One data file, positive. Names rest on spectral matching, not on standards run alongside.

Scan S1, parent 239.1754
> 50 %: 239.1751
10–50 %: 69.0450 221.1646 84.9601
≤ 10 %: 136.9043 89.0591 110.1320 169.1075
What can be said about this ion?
Likely formula C13H22N2O2 ([M+H]+, ion C13H23N2O2+). Elutes at 113 s.
Peaks: 69.0450 C3H5N2+; 221.1646 C13H21N2O+ (loss of H2O); 239.1751 C13H23N2O2+ (precursor)
Candidates for C13H22N2O2 [M+H]+, with the chance of each: 10-imidazol-1-yldecanoic acid, O=C(O)CCCCCCCCCn1ccnc1, p=0.48; 8-imidazol-1-yl-8-methylnonanoic acid, CC(C)(CCCCCCC(=O)O)n1ccnc1, p=0.05; something else, p=0.47

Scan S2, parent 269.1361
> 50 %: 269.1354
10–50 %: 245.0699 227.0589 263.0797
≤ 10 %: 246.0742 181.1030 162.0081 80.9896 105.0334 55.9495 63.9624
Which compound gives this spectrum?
No annotation. Elutes at 123 s.

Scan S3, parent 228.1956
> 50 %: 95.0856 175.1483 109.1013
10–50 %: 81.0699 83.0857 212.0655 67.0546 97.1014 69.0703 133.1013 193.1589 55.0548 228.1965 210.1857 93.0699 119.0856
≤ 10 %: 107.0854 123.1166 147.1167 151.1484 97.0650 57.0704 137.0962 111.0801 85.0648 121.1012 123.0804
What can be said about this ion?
Ion formula C13H26NO2+; adduct and structure open. Elutes at 138 s.
Peaks: 55.0548 C4H7+; 57.0704 C4H9+; 67.0546 C5H7+; 69.0703 C5H9+; 81.0699 C6H9+; 83.0857 C6H11+; 85.0648 C5H9O+; 93.0699 C7H9+; 95.0856 C7H11+; 97.0650 C6H9O+; 97.1014 C7H13+; 107.0854 C8H11+; 109.1013 C8H13+; 111.0801 C7H11O+; 119.0856 C9H11+; 121.1012 C9H13+; 123.0804 C8H11O+; 123.1166 C9H15+; 133.1013 C10H13+ (loss of C3H13NO2); 147.1167 C11H15+ (loss of C2H11NO2); 151.1484 C11H19+ (loss of C2H7NO2); 175.1483 C13H19+ (loss of 2 H2O + NH3); 193.1589 C13H21O+ (loss of H2O + NH3); 210.1857 C13H24NO+ (loss of H2O); 228.1965 C13H26NO2+ (precursor)

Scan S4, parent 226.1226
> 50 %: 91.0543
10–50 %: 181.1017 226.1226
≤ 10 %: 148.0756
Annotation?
Ion formula C15H16NO+; adduct and structure open. Elutes at 143 s.
Peaks: 91.0543 C7H7+; 148.0756 C9H10NO+ (loss of C6H6); 181.1017 C14H13+ (loss of CH3NO); 226.1226 C15H16NO+ (precursor)

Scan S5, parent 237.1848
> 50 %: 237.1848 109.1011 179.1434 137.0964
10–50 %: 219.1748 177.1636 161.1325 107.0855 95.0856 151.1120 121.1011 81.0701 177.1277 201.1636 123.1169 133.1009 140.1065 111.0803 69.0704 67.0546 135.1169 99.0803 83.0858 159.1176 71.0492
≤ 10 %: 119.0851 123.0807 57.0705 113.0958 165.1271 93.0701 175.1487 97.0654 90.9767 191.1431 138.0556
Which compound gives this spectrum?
Ion formula C15H25O2+; adduct and structure open. Elutes at 144 s.
Peaks: 57.0705 C4H9+; 67.0546 C5H7+; 69.0704 C5H9+; 71.0492 C4H7O+; 81.0701 C6H9+; 83.0858 C6H11+; 93.0701 C7H9+; 95.0856 C7H11+; 97.0654 C6H9O+; 99.0803 C6H11O+; 107.0855 C8H11+; 109.1011 C8H13+; 111.0803 C7H11O+; 113.0958 C7H13O+; 119.0851 C9H11+; 121.1011 C9H13+; 123.0807 C8H11O+; 123.1169 C9H15+; 133.1009 C10H13+; 135.1169 C10H15+; 137.0964 C9H13O+; 151.1120 C10H15O+ (loss of C5H10O); 159.1176 C12H15+ (loss of C3H10O2); 161.1325 C12H17+ (loss of C3H8O2); 165.1271 C11H17O+ (loss of C4H8O); 175.1487 C13H19+ (loss of C2H6O2); 177.1277 C12H17O+ (loss of C3H8O); 177.1636 C13H21+ (loss of C2H4O2); 179.1434 C12H19O+ (loss of C3H6O); 191.1431 C13H19O+ (loss of C2H6O); 201.1636 C15H21+ (loss of 2 H2O); 219.1748 C15H23O+ (loss of H2O); 237.1848 C15H25O2+ (precursor)

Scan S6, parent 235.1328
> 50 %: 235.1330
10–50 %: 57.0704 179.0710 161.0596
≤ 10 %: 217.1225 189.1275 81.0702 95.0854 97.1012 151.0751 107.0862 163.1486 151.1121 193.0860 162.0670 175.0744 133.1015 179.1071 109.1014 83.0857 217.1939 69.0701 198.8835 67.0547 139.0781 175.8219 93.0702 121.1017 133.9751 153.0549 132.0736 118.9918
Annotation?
Ion formula C14H19O3+; adduct and structure open. Elutes at 146 s.
Peaks: 57.0704 C4H9+; 67.0547 C5H7+; 69.0701 C5H9+; 81.0702 C6H9+; 83.0857 C6H11+; 93.0702 C7H9+; 95.0854 C7H11+; 97.1012 C7H13+; 107.0862 C8H11+; 109.1014 C8H13+; 121.1017 C9H13+; 133.1015 C10H13+; 151.0751 C9H11O2+ (loss of C5H8O); 151.1121 C10H15O+ (loss of C4H4O2); 153.0549 C8H9O3+ (loss of C6H10); 161.0596 C10H9O2+ (loss of C4H10O); 163.1486 C12H19+ (loss of C2O3); 179.0710 C10H11O3+ (loss of C4H8); 179.1071 C11H15O2+ (loss of C3H4O); 189.1275 C13H17O+ (loss of CH2O2); 193.0860 C11H13O3+ (loss of C3H6); 217.1225 C14H17O2+ (loss of H2O); 235.1330 C14H19O3+ (precursor)

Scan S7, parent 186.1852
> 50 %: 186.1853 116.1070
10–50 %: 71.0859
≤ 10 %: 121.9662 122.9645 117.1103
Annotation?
Likely formula C11H23NO ([M+H]+, ion C11H24NO+). Elutes at 147 s.
Peaks: 71.0859 C5H11+; 116.1070 C6H14NO+ (loss of C5H10); 186.1853 C11H24NO+ (precursor)
Candidates for C11H23NO [M+H]+, with the chance of each: CCC(C)CNC(=O)C(C)C(C)C (in silico), p=0.10; N-[(2S)-2-methylbutyl]hexanamide, CCCCCC(=O)NCC(C)CC, p=0.06; 3-methyl-N-(2-methylbutyl)pentanamide, CCC(C)CNC(=O)CC(C)CC, p=0.06; N-pentylhexanamide, CCCCCNC(=O)CCCCC, p=0.04; something else, p=0.74

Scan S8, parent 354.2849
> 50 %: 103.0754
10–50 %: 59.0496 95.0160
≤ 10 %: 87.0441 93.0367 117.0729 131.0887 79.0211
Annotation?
Likely formula C17H36O6 ([M+NH4]+, ion C17H40NO6+). Elutes at 149 s.
Peaks: 59.0496 C3H7O+; 87.0441 C4H7O2+; 103.0754 C5H11O2+
Candidates for C17H36O6 [M+NH4]+, with the chance of each: CCCCOCCOCCOCOCCOCCOCCCC, p=0.42; something else, p=0.58

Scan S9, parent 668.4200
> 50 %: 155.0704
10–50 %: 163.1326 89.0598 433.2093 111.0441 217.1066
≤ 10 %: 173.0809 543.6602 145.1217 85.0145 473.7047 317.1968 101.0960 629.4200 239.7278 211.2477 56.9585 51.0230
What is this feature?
Likely formula C32H58O13 ([M+NH4]+, ion C32H62NO13+). Likely class: Carboxylic acids and derivatives. Elutes at 152 s.
Peaks: 51.0230 C4H3+; 89.0598 C4H9O2+; 101.0960 C6H13O+; 111.0441 C6H7O2+; 145.1217 C8H17O2+; 155.0704 C8H11O3+; 163.1326 C8H19O3+; 173.0809 C8H13O4+; 217.1066 C10H17O5+; 317.1968 C16H29O6+
Candidates for C32H58O13 [M+NH4]+, with the chance of each: CCCCOCCOCCOC(=O)CCCCC(=O)OCCOCCOC(=O)CCCCC(=O)OCCOCCOCCCC (in silico), p=0.20; something else, p=0.80

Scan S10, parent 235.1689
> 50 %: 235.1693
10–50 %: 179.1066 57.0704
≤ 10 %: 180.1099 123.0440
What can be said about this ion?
Ion formula C15H23O2+; adduct and structure open. Elutes at 153 s.
Peaks: 57.0704 C4H9+; 123.0440 C7H7O2+; 179.1066 C11H15O2+ (loss of C4H8); 235.1693 C15H23O2+ (precursor)

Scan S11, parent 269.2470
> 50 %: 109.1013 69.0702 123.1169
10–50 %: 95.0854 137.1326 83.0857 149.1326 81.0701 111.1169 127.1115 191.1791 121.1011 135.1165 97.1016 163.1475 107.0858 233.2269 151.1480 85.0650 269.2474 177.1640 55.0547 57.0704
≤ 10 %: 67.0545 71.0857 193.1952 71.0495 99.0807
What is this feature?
Likely formula C17H32O2 ([M+H]+, ion C17H33O2+). Elutes at 156 s.
Peaks: 55.0547 C4H7+; 57.0704 C4H9+; 67.0545 C5H7+; 69.0702 C5H9+; 71.0495 C4H7O+; 71.0857 C5H11+; 81.0701 C6H9+; 83.0857 C6H11+; 85.0650 C5H9O+; 95.0854 C7H11+; 97.1016 C7H13+; 99.0807 C6H11O+; 107.0858 C8H11+; 109.1013 C8H13+; 111.1169 C8H15+; 121.1011 C9H13+; 123.1169 C9H15+; 127.1115 C8H15O+; 135.1165 C10H15+; 137.1326 C10H17+; 151.1480 C11H19+; 191.1791 C14H23+ (loss of C3H10O2); 193.1952 C14H25+ (loss of C3H8O2); 233.2269 C17H29+ (loss of 2 H2O); 269.2474 C17H33O2+ (precursor)
Candidates for C17H32O2 [M+H]+, with the chance of each: CC(O)CC1C(C)(O)CCC2C(C)(C)CCCC21C, p=0.16; something else, p=0.84

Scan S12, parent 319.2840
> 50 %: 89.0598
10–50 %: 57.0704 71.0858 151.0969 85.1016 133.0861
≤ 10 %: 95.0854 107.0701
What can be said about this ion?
[M+H]+, C18H38O4, CCCCCCCCCCCCOCCOCCOCCO, Triethylene Glycol Monododecyl Ether [level 2] Branching and double-bond position are not determined by this spectrum. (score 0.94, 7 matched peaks). Elutes at 162 s.
Peaks: 57.0704 C4H9+; 71.0858 C5H11+; 85.1016 C6H13+; 107.0701 C4H11O3+; 151.0969 C6H15O4+

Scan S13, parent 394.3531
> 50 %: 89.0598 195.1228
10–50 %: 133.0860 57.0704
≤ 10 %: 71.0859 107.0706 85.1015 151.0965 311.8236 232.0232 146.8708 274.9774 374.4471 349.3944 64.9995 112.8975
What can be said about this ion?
Likely formula C21H44O5 ([M+NH4]+, ion C21H48NO5+). Likely class: Organooxygen compounds. Elutes at 164 s.
Peaks: 57.0704 C4H9+; 71.0859 C5H11+; 85.1015 C6H13+; 107.0706 C4H11O3+; 151.0965 C6H15O4+; 195.1228 C8H19O5+
Candidates for C21H44O5 [M+NH4]+, with the chance of each: 2-[2-[2-(2-tridecoxyethoxy)ethoxy]ethoxy]ethanol, CCCCCCCCCCCCCOCCOCCOCCOCCO, p=0.30; 2-[2-[2-[2-(11-methyldodecoxy)ethoxy]ethoxy]ethoxy]ethanol, CC(C)CCCCCCCCCCOCCOCCOCCOCCO, p=0.05; something else, p=0.65

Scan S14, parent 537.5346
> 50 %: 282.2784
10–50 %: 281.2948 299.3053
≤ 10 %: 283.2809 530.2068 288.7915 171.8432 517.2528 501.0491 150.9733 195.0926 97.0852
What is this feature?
Likely formula C34H68N2O2 ([M+H]+, ion C34H69N2O2+). Elutes at 302 s.
Peaks: 281.2948 C18H37N2+; 282.2784 C18H36NO+; 299.3053 C18H39N2O+
Candidates for C34H68N2O2 [M+H]+, with the chance of each: N-[2-(hexadecanoylamino)ethyl]hexadecanamide, CCCCCCCCCCCCCCCC(=O)NCCNC(=O)CCCCCCCCCCCCCCC, p=0.58; something else, p=0.42

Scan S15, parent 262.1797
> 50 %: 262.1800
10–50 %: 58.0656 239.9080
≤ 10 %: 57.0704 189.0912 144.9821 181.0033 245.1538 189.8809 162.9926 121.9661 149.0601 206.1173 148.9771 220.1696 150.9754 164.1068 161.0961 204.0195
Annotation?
Ion formula C16H24NO2+; adduct and structure open. Elutes at 350 s.
Peaks: 57.0704 C4H9+; 58.0656 C3H8N+; 149.0601 C9H9O2+; 161.0961 C11H13O+; 164.1068 C10H14NO+ (loss of C6H10O); 189.0912 C12H13O2+ (loss of C4H11N); 206.1173 C12H16NO2+ (loss of C4H8); 220.1696 C14H22NO+ (loss of C2H2O); 245.1538 C16H21O2+ (loss of NH3); 262.1800 C16H24NO2+ (precursor)

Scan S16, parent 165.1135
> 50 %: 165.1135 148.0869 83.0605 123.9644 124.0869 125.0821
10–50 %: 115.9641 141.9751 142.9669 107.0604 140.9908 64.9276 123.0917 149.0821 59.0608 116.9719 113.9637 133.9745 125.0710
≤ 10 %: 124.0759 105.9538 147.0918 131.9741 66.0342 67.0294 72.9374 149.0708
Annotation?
Ion formula C8H13N4+; adduct and structure open. This ion alone may not settle the call. Elutes at 351 s.
Peaks: 59.0608 C2H7N2+; 66.0342 C4H4N+ (loss of C4H9N3); 67.0294 C3H3N2+ (loss of C5H10N2); 83.0605 C4H7N2+ (loss of C4H6N2); 107.0604 C6H7N2+ (loss of C2H6N2); 123.0917 C7H11N2+ (loss of CH2N2); 124.0869 C6H10N3+ (loss of C2H3N); 125.0821 C5H9N4+ (loss of C3H4); 148.0869 C8H10N3+ (loss of NH3); 149.0821 C7H9N4+ (loss of CH4); 165.1135 C8H13N4+ (precursor)

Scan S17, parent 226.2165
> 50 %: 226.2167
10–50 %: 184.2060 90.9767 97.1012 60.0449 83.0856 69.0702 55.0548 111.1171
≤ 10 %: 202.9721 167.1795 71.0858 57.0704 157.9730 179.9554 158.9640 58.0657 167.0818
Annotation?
Ion formula C14H28NO+; adduct and structure open. Elutes at 354 s.
Peaks: 55.0548 C4H7+; 57.0704 C4H9+; 58.0657 C3H8N+; 60.0449 C2H6NO+; 69.0702 C5H9+; 71.0858 C5H11+; 83.0856 C6H11+; 97.1012 C7H13+; 111.1171 C8H15+; 167.1795 C12H23+ (loss of C2H5NO); 184.2060 C12H26N+ (loss of C2H2O); 226.2167 C14H28NO+ (precursor)

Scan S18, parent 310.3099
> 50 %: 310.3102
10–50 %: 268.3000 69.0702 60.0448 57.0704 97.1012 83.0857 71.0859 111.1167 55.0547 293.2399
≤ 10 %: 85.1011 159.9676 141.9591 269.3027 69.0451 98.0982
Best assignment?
Ion formula C20H40NO+; adduct and structure open. Elutes at 355 s.
Peaks: 55.0547 C4H7+; 57.0704 C4H9+; 60.0448 C2H6NO+; 69.0702 C5H9+; 71.0859 C5H11+; 83.0857 C6H11+; 85.1011 C6H13+; 97.1012 C7H13+; 111.1167 C8H15+; 268.3000 C18H38N+ (loss of C2H2O); 310.3102 C20H40NO+ (precursor)
Candidates for C20H39NO [M+H]+, with the chance of each: N-[(Z)-octadec-9-enyl]acetamide, CCCCCCCCC=CCCCCCCCCNC(C)=O, p=0.30; something else, p=0.70

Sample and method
Acquired on: Q Exactive
Study design: Rat plasma metabolomics from a sleep study in Sprague-Dawley rats. Design crosses diet (prebiotic vs control chow), circadian disruption (CDR vs normal light-dark cycle) and social defeat (SD vs home cage control).
Method: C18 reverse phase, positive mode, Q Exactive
Run type: blank
Study: ONR Primary - Rat - plasma
